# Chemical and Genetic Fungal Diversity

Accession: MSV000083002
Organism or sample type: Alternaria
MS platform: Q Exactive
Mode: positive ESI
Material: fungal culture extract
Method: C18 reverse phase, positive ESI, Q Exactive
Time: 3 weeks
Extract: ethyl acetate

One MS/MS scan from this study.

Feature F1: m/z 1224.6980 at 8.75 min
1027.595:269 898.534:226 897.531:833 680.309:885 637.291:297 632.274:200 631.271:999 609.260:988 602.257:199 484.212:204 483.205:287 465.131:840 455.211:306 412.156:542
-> Unassigned.
